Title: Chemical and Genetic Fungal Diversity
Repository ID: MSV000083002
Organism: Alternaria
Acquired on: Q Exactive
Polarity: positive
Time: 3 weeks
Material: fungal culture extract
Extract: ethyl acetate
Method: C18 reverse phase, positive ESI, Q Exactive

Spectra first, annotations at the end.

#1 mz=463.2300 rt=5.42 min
67.0544 / 3; 69.0700 / 2; 81.0700 / 4; 85.0648 / 4 C5H9O+; 93.0699 / 3; 95.0856 / 13 C7H11+; 107.0857 / 3; 109.0649 / 4; 109.1012 / 2; 113.0598 / 3; 113.0962 / 11 C7H13O+; 137.0459 / 12; 137.0598 / 6 C8H9O2+; 139.0755 / 10 C8H11O2+; 140.0788 / 2; 150.0551 / 4; 153.0910 / 3; 199.0580 / 4 C7H12NaO5+; 267.1747 / 3; 276.1599 / 9; 284.1725 / 2; 285.1844 / 3; 290.2116 / 2; 293.2134 / 3; 303.1955 / 4 C19H27O3+; 309.2430 / 4; 399.1775 / 6; 409.2741 / 2; 426.2717 / 2; 427.2841 / 3; 431.2041 / 100 C22H32NaO7+ (CH4O lost); 432.2074 / 13; 444.2823 / 4; 445.2195 / 6 C23H34NaO7+ (H2O lost); 445.2916 / 5; 463.2285 / 51 C23H36NaO8+ (precursor)
#2 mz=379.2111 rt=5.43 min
69.0700 / 24 C5H9+; 81.0700 / 37 C6H9+; 87.0441 / 82 C4H7O2+; 93.0699 / 26 C7H9+; 95.0492 / 22 C6H7O+; 95.0856 / 37 C7H11+; 97.1012 / 20 C7H13+; 105.0700 / 24 C8H9+; 107.0856 / 38 C8H11+; 109.1013 / 36 C8H13+; 115.0390 / 43 C5H7O3+; 119.0856 / 100 C9H11+; 121.1012 / 27; 125.0962 / 18 C8H13O+; 133.1012 / 45; 145.1012 / 37 C11H13+; 147.1169 / 53 C11H15+; 157.1012 / 25 C12H13+; 159.1168 / 36 C12H15+; 173.0962 / 19 C12H13O+; 175.1481 / 45 C13H19+; 185.1325 / 28 C14H17+; 191.0705 / 22 C11H11O3+; 201.0910 / 17 C13H13O2+; 203.1432 / 47 C14H19O+; 221.1536 / 95 C14H21O2+; 229.1587 / 65 C16H21O+; 247.1695 / 21 C16H23O2+; 279.1740 / 21 C20H23O+; 297.1848 / 46 C20H25O2+ (CH6O4 lost); 315.1952 / 49 C20H27O3+ (CH2O2 + H2O lost); 325.1799 / 43 C21H25O3+ (3 H2O lost); 333.2063 / 17 C20H29O4+ (CH2O2 lost); 343.1904 / 82 C21H27O4+ (2 H2O lost); 361.2002 / 59 C21H29O5+ (H2O lost); 379.2100 / 34 C21H31O6+ (precursor)
#3 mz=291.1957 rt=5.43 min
55.0182 / 7 C3H3O+; 67.0544 / 9 C5H7+; 69.0700 / 8 C5H9+; 79.0543 / 36 C6H7+; 81.0336 / 8 C5H5O+; 81.0700 / 23 C6H9+; 83.0492 / 15 C5H7O+; 83.0856 / 8 C6H11+; 91.0543 / 10 C7H7+; 93.0700 / 49 C7H9+; 95.0492 / 14 C6H7O+; 95.0856 / 13 C7H11+; 105.0700 / 9 C8H9+; 107.0492 / 8 C7H7O+; 107.0855 / 21 C8H11+; 109.0649 / 84 C7H9O+; 111.0805 / 6 C7H11O+; 117.0699 / 10 C9H9+; 119.0856 / 15 C9H11+; 121.1012 / 40; 131.0857 / 8 C10H11+; 133.1013 / 7; 135.0806 / 9 C9H11O+; 135.1169 / 20 C10H15+; 137.0598 / 100 C8H9O2+; 145.1012 / 21 C11H13+; 153.0910 / 6 C9H13O2+; 159.1168 / 11 C12H15+; 161.0961 / 12 C11H13O+; 163.1118 / 40 C11H15O+; 165.0911 / 10 C10H13O2+; 193.1225 / 9 C12H17O2+ (C6H10O lost); 209.1171 / 7 C12H17O3+ (C6H10 lost); 211.1324 / 7 C12H19O3+ (C6H8 lost); 273.1851 / 24 C18H25O2+ (H2O lost); 291.1956 / 46 C18H27O3+ (precursor)
#4 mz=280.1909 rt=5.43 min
57.0702 / 2; 67.0544 / 11 C5H7+; 69.0700 / 5 C5H9+; 79.0543 / 2; 81.0700 / 16 C6H9+; 83.0855 / 3; 93.0700 / 5 C7H9+; 95.0856 / 15 C7H11+; 96.0806 / 4 C6H10N+; 105.0699 / 2; 107.0856 / 4 C8H11+; 108.0808 / 16 C7H10N+; 109.0648 / 3; 109.1013 / 8 C8H13+; 119.0856 / 3; 121.1012 / 5; 123.1169 / 4; 133.1012 / 3; 135.1169 / 4; 136.0758 / 4 C8H10NO+; 137.0598 / 3; 137.1327 / 2; 145.1014 / 2; 147.1169 / 3; 149.1326 / 2; 151.1118 / 3; 159.1169 / 2; 206.1905 / 3; 234.1853 / 100 C15H24NO+ (CH2O2 lost); 235.1890 / 9; 245.1539 / 2; 252.1960 / 49 C15H26NO2+ (CO lost); 253.1993 / 4; 262.1803 / 59 C16H24NO2+ (H2O lost); 263.1841 / 4; 280.1912 / 19 C16H26NO3+ (precursor)
#5 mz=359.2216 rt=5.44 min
62.0603 / 49; 69.0700 / 24 C5H9+; 81.0699 / 28 C6H9+; 83.0492 / 26 C5H7O+; 85.0284 / 28 C4H5O2+; 87.0441 / 40 C4H7O2+; 93.0699 / 17 C7H9+; 95.0492 / 22 C6H7O+; 95.0856 / 32 C7H11+; 107.0855 / 26 C8H11+; 109.1012 / 33 C8H13+; 115.0390 / 19 C5H7O3+; 119.0856 / 39 C9H11+; 121.1012 / 24; 123.0441 / 35 C7H7O2+; 133.1013 / 22; 145.1012 / 47 C11H13+; 147.1169 / 30 C11H15+; 157.1012 / 26 C12H13+; 159.1169 / 30 C12H15+; 175.1482 / 18 C13H19+; 185.1325 / 22 C14H17+; 187.1482 / 57 C14H19+; 199.1482 / 17 C15H19+; 201.1639 / 40 C15H21+; 203.1432 / 28 C14H19O+; 229.1586 / 31 C16H21O+; 245.1171 / 19 C15H17O3+; 279.1743 / 20 C20H23O+ (C2H8O3 lost); 297.1848 / 38 C20H25O2+ (C2H6O2 lost); 307.1692 / 17 C21H23O2+ (CH8O2 lost); 315.1954 / 42 C20H27O3+ (C2H4O lost); 324.2896 / 29; 325.1800 / 47 C21H25O3+ (CH6O lost); 343.1903 / 100 C21H27O4+ (CH4 lost); 344.1933 / 17
#6 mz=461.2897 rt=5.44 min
67.0544 / 4; 81.0700 / 4 C6H9+; 85.0648 / 8 C5H9O+; 93.0699 / 3; 95.0492 / 3; 95.0856 / 5 C7H11+; 107.0856 / 5 C8H11+; 109.0648 / 4; 109.1012 / 3; 113.0598 / 7 C6H9O2+; 119.0857 / 2; 120.0810 / 3; 121.1013 / 4; 123.0805 / 3; 133.1014 / 4; 137.0599 / 3; 139.0755 / 100 C8H11O2+; 140.0788 / 5; 145.1012 / 4; 147.1170 / 2; 150.0550 / 3; 153.0910 / 5 C9H13O2+; 159.1170 / 3; 166.0862 / 3; 191.1066 / 3; 283.1695 / 9 C19H23O2+; 365.1722 / 4; 383.1824 / 7; 385.2373 / 3; 401.1885 / 3; 407.2580 / 6 C27H35O3+ (3 H2O lost); 425.2679 / 11 C27H37O4+ (2 H2O lost); 443.2059 / 4; 443.2794 / 18 C27H39O5+ (H2O lost); 444.2830 / 3; 461.2881 / 14 C27H41O6+ (precursor)
#7 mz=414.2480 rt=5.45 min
58.0654 / 21; 67.0544 / 13 C5H7+; 69.0700 / 22 C5H9+; 81.0700 / 32 C6H9+; 87.0441 / 21 C4H7O2+; 93.0698 / 16 C7H9+; 95.0855 / 31 C7H11+; 100.0757 / 17; 105.0699 / 17 C8H9+; 107.0856 / 21 C8H11+; 109.0648 / 21 C7H9O+; 109.1012 / 25 C8H13+; 115.0390 / 16 C5H7O3+; 119.0856 / 38 C9H11+; 121.1012 / 17; 133.1013 / 22; 145.1013 / 18 C11H13+; 147.0804 / 23 C10H11O+; 147.1169 / 24 C11H15+; 157.1011 / 14 C12H13+; 159.1169 / 18 C12H15+; 203.1431 / 19 C14H19O+; 221.1536 / 79 C14H21O2+; 229.1574 / 29; 261.1833 / 28; 297.1851 / 21 C20H25O2+; 312.1703 / 17; 315.1960 / 22 C20H27O3+ (CH9NO4 lost); 333.2068 / 16 C20H29O4+ (CH7NO3 lost); 343.1902 / 33 C21H27O4+ (H9NO3 lost); 358.2252 / 18; 361.2008 / 100 C21H29O5+ (2 H2O + NH3 lost); 362.2051 / 15; 379.2113 / 53 C21H31O6+ (H2O + NH3 lost); 383.1831 / 24; 397.2007 / 13
#8 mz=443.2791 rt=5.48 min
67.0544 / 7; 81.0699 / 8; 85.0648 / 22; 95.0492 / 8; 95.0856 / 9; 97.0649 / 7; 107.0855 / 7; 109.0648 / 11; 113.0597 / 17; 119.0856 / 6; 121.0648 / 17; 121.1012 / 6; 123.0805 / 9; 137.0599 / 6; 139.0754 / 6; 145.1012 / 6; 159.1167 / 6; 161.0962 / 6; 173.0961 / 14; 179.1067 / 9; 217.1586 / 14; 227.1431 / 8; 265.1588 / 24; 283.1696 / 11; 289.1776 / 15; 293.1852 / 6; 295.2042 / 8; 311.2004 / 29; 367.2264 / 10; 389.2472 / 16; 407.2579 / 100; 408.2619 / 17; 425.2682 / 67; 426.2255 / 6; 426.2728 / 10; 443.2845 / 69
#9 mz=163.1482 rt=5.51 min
67.0543 / 2; 69.0700 / 4 C5H9+ (C7H10 lost); 79.0543 / 10 C6H7+ (C6H12 lost); 81.0699 / 53 C6H9+ (C6H10 lost); 82.0732 / 2; 91.0542 / 2; 93.0699 / 10 C7H9+ (C5H10 lost); 95.0855 / 6 C7H11+ (C5H8 lost); 105.0699 / 3; 107.0491 / 3; 107.0855 / 100 C8H11+ (C4H8 lost); 108.0888 / 6; 117.0698 / 2; 119.0855 / 2; 121.1011 / 8; 123.0440 / 3; 135.1168 / 6 C10H15+ (C2H4 lost); 145.1012 / 3; 163.1481 / 32 C12H19+ (precursor)
#10 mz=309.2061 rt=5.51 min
55.0181 / 7 C3H3O+; 67.0544 / 14 C5H7+; 69.0700 / 10 C5H9+; 71.0491 / 8 C4H7O+; 79.0542 / 24 C6H7+; 81.0335 / 17; 81.0699 / 23 C6H9+; 83.0491 / 7 C5H7O+; 83.0855 / 12 C6H11+; 91.0542 / 8 C7H7+; 93.0699 / 25 C7H9+; 95.0491 / 17 C6H7O+; 95.0855 / 34 C7H11+; 105.0700 / 9 C8H9+; 107.0492 / 14 C7H7O+; 107.0856 / 20 C8H11+; 109.0648 / 63 C7H9O+; 113.0962 / 9 C7H13O+; 117.0698 / 8 C9H9+; 119.0856 / 14 C9H11+; 121.1012 / 19; 133.1012 / 7; 135.1169 / 17 C10H15+; 137.0598 / 100 C8H9O2+; 145.1013 / 16 C11H13+; 147.0802 / 8 C10H11O+; 147.1168 / 7 C11H15+; 159.1169 / 7 C12H15+; 161.0960 / 9 C11H13O+; 163.1117 / 40 C11H15O+; 165.0909 / 11 C10H13O2+; 165.1275 / 22 C11H17O+; 255.1741 / 8 C18H23O+ (3 H2O lost); 273.1850 / 37 C18H25O2+ (2 H2O lost); 291.1956 / 99 C18H27O3+ (H2O lost); 309.2064 / 36 C18H29O4+ (precursor)
#11 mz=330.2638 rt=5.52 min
67.0543 / 16 C5H7+; 71.0856 / 70 C5H11+; 79.0542 / 11 C6H7+; 81.0699 / 23 C6H9+; 83.0855 / 13 C6H11+; 91.0543 / 7 C7H7+; 93.0699 / 14 C7H9+; 95.0855 / 28 C7H11+; 97.0648 / 6 C6H9O+; 97.1012 / 14 C7H13+; 99.0805 / 100 C6H11O+; 105.0699 / 10 C8H9+; 107.0856 / 11 C8H11+; 109.1012 / 23 C8H13+; 113.0961 / 7 C7H13O+; 119.0855 / 14 C9H11+; 121.1012 / 11; 123.0439 / 7 C7H7O2+; 125.0961 / 18 C8H13O+; 133.1012 / 15; 135.1169 / 13 C10H15+; 139.0755 / 6 C8H11O2+; 145.1012 / 9 C11H13+; 147.1169 / 8 C11H15+; 151.1117 / 46 C10H15O+; 161.1325 / 37 C12H17+; 163.1117 / 23 C11H15O+; 179.1430 / 43 C12H19O+; 189.1122 / 27 C9H17O4+; 241.1953 / 6 C18H25+ (H11NO4 lost); 259.2057 / 11 C18H27O+ (H9NO3 lost); 277.2162 / 77 C18H29O2+ (2 H2O + NH3 lost); 278.2193 / 9; 293.2139 / 6; 295.2275 / 23 C18H31O3+ (H2O + NH3 lost); 313.1777 / 10
#12 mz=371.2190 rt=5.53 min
100.1121 / 1; 163.0365 / 37 C7H8NaO3+; 164.0398 / 2; 231.1720 / 23 C14H24NaO+; 232.1752 / 2; 292.2274 / 1; 293.2087 / 1; 371.2192 / 100 C21H32NaO4+ (precursor)
#13 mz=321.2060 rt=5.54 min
62.0603 / 13; 71.0856 / 70 C5H11+; 79.0542 / 8 C6H7+; 81.0335 / 12 C5H5O+; 81.0699 / 17 C6H9+; 93.0699 / 10 C7H9+; 95.0491 / 10 C6H7O+; 95.0855 / 10 C7H11+; 99.0804 / 82 C6H11O+; 105.0699 / 7 C8H9+; 107.0855 / 14 C8H11+; 109.0648 / 73 C7H9O+; 119.0855 / 8 C9H11+; 137.0597 / 100 C8H9O2+; 137.0959 / 9 C9H13O+; 141.0910 / 10 C8H13O2+; 145.1012 / 9 C11H13+; 147.0804 / 9 C10H11O+; 149.0961 / 8 C10H13O+; 151.1117 / 35 C10H15O+; 161.0961 / 8 C11H13O+; 163.1117 / 8 C11H15O+; 173.0961 / 18 C12H13O+; 175.0754 / 10 C11H11O2+; 179.1067 / 52 C11H15O2+; 191.1067 / 31 C12H15O2+; 193.1223 / 18 C12H17O2+; 205.1224 / 7 C13H17O2+; 217.1223 / 41 C14H17O2+; 243.1745 / 7 C17H23O+ (C2H6O3 lost); 271.1693 / 20 C18H23O2+ (CH6O2 lost); 275.2369 / 14; 289.1798 / 34 C18H25O3+ (CH4O lost); 303.2316 / 81; 304.2347 / 7; 321.2053 / 35 C19H29O4+ (precursor)
#14 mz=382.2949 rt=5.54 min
62.0603 / 100 C2H8NO+; 67.0544 / 6 C5H7+; 69.0700 / 3; 79.0542 / 3; 81.0699 / 12 C6H9+; 83.0855 / 2; 93.0699 / 6 C7H9+; 95.0855 / 11 C7H11+; 105.0700 / 2; 107.0855 / 5 C8H11+; 109.1012 / 6 C8H13+; 119.0856 / 3; 121.1012 / 7; 123.1168 / 3; 131.0855 / 3; 133.1011 / 3; 135.1169 / 5 C10H15+; 145.1012 / 3; 147.1170 / 3; 149.1326 / 3; 159.1167 / 3; 161.1326 / 2; 163.1480 / 3; 173.1325 / 2; 177.0522 / 9; 177.1637 / 4; 187.1479 / 2; 229.1563 / 33; 243.2107 / 5; 261.2213 / 6 C18H29O+; 304.2634 / 3; 322.2739 / 24 C20H36NO2+ (C2H4O2 lost); 323.2781 / 3; 340.2844 / 2; 382.2963 / 3 C22H40NO4+ (precursor)
#15 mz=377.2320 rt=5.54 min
81.0699 / 28 C6H9+; 85.0284 / 21 C4H5O2+; 95.0492 / 56 C6H7O+; 95.0855 / 31 C7H11+; 107.0855 / 26 C8H11+; 109.1012 / 20 C8H13+; 119.0855 / 19 C9H11+; 123.0440 / 79 C7H7O2+; 125.0597 / 14 C7H9O2+; 125.0961 / 12 C8H13O+; 133.1012 / 15; 145.1012 / 17 C11H13+; 147.1169 / 13 C11H15+; 155.0703 / 35 C8H11O3+; 157.1013 / 11 C12H13+; 159.1168 / 13 C12H15+; 187.1482 / 24 C14H19+; 201.0911 / 20 C13H13O2+; 201.1639 / 12 C15H21+; 203.1068 / 12 C13H15O2+; 203.1432 / 16 C14H19O+; 205.1588 / 29 C14H21O+; 211.1119 / 16; 221.1533 / 14 C14H21O2+; 223.1692 / 52 C14H23O2+; 233.1167 / 13 C14H17O3+; 235.1321 / 15 C14H19O3+; 281.1898 / 20 C20H25O+ (C2H8O4 lost); 299.2000 / 17 C20H27O2+ (C2H6O3 lost); 309.1847 / 37 C21H25O2+ (CH8O3 lost); 327.1953 / 34 C21H27O3+ (CH6O2 lost); 331.2279 / 11 C21H31O3+ (CH2O2 lost); 341.2108 / 21 C22H29O3+ (2 H2O lost); 345.2056 / 17 C21H29O4+ (CH4O lost); 359.2218 / 43 C22H31O4+ (H2O lost); 377.2315 / 100 C22H33O5+ (precursor)
#16 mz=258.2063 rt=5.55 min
67.0544 / 4; 71.0856 / 31 C5H11+; 79.0542 / 4; 81.0699 / 6 C6H9+; 93.0700 / 4 C7H9+; 95.0856 / 7 C7H11+; 99.0805 / 60 C6H11O+; 105.0699 / 9 C8H9+; 107.0856 / 12 C8H11+; 109.0648 / 4; 109.1012 / 4; 117.0699 / 4 C9H9+; 119.0856 / 4 C9H11+; 121.1013 / 6; 131.0856 / 8 C10H11+; 133.1012 / 4; 135.0805 / 6 C9H11O+; 143.0858 / 4; 145.1012 / 12 C11H13+; 147.1168 / 4; 149.0961 / 5; 157.1010 / 5; 159.1168 / 8 C12H15+ (C2H13NO3 lost); 161.1325 / 9 C12H17+ (C2H11NO3 lost); 163.1481 / 4 C12H19+ (C2H9NO3 lost); 171.1169 / 5; 173.1325 / 5 C13H17+ (CH11NO3 lost); 175.1482 / 4 C13H19+ (CH9NO3 lost); 177.1637 / 4; 185.1325 / 5; 187.1483 / 9 C14H19+ (H9NO3 lost); 205.1588 / 33 C14H21O+ (2 H2O + NH3 lost); 223.1693 / 100 C14H23O2+ (H2O + NH3 lost); 224.1727 / 7; 239.1806 / 5; 241.1788 / 40
#17 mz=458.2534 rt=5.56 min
67.0544 / 8 C5H7+; 69.0700 / 8 C5H9+; 71.0856 / 20 C5H11+; 81.0699 / 16 C6H9+; 93.0699 / 8 C7H9+; 95.0855 / 43 C7H11+; 97.0649 / 6 C6H9O+; 99.0441 / 11 C5H7O2+; 99.0804 / 7 C6H11O+; 107.0856 / 7 C8H11+; 109.0648 / 11 C7H9O+; 109.1012 / 10 C8H13+; 113.0961 / 19 C7H13O+; 121.1012 / 8; 123.1168 / 13 C9H15+; 132.0444 / 21 C8H6NO+; 137.0597 / 12 C8H9O2+; 150.0550 / 38 C8H8NO2+; 157.0497 / 11 C7H9O4+; 158.0603 / 8 C10H8NO+; 176.0706 / 33 C10H10NO2+; 267.1743 / 9 C19H23O+; 270.1487 / 23 C17H20NO2+; 288.1594 / 100 C17H22NO3+; 289.1631 / 10; 290.1176 / 8; 308.1278 / 11; 326.1379 / 7 C19H20NO4+; 326.1750 / 7 C20H24NO3+; 329.1717 / 8; 404.2218 / 29 C26H30NO3+ (3 H2O lost); 422.2322 / 59 C26H32NO4+ (2 H2O lost); 423.2382 / 11; 440.2423 / 79 C26H34NO5+ (H2O lost); 441.2477 / 16; 458.2519 / 25 C26H36NO6+ (precursor)
#18 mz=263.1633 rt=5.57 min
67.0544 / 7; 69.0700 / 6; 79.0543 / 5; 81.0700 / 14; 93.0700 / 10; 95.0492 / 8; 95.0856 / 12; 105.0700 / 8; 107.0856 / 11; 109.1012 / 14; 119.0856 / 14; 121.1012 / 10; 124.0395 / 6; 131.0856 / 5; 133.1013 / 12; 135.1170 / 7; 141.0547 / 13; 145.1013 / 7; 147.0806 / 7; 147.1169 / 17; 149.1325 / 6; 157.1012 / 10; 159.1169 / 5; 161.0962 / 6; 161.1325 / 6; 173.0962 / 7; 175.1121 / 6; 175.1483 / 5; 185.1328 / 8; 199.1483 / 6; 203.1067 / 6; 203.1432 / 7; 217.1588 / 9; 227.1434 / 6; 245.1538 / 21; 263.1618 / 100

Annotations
1 (463.2300): Likely formula C23H36O8 ([M+Na]+, ion C23H36NaO8+).
2 (379.2111): Composition C21H31O6+; not identified further.
3 (291.1957): Composition C18H27O3+; not identified further.
4 (280.1909): Composition C16H26NO3+; not identified further.
5 (359.2216): Composition C22H31O4+; not identified further. Likely class: Prenol lipids.
6 (461.2897): Composition C27H41O6+; not identified further.
7 (414.2480): Composition C21H36NO7+; not identified further.
8 (443.2791): Unknown.
9 (163.1482): Composition C12H19+; not identified further.
10 (309.2061): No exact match. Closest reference: FA 18:2;O3 ([M+H-2H2O]+ 293.2111), shifted by +15.9949 (+O). That gives C18H29O4+. Treat the relationship as a lead only.
11 (330.2638): Composition C18H36NO4+; not identified further.
12 (371.2190): Likely formula C21H32O4 ([M+Na]+, ion C21H32NaO4+).
Possible structures for C21H32O4 [M+Na]+ (probability): ACTG toxin B, CC(C)=CCC=C(C)C1CCC(C)(O)C1CC1=C(O)CCC(O)C1=O, p=0.06; CC(C)=CCCC(C)C1(O)CCC2(C)OC3=C(CC21)C(=O)C(O)CC3, p=0.06; Tricycloalternarene I, CC(C)=CCCC(C)(O)C1CCC2(C)OC3=C(CC12)C(=O)C(O)CC3, p=0.04; none of these, p=0.84
13 (321.2060): Composition C19H29O4+; not identified further.
14 (382.2949): Composition C22H40NO4+; not identified further. Likely class: Organonitrogen compounds.
15 (377.2320): Composition C22H33O5+; not identified further. Likely class: Prenol lipids.
16 (258.2063): Likely formula C14H24O3 ([M+NH4]+, ion C14H28NO3+).
17 (458.2534): Composition C26H36NO6+; not identified further.
18 (263.1633): No annotation.
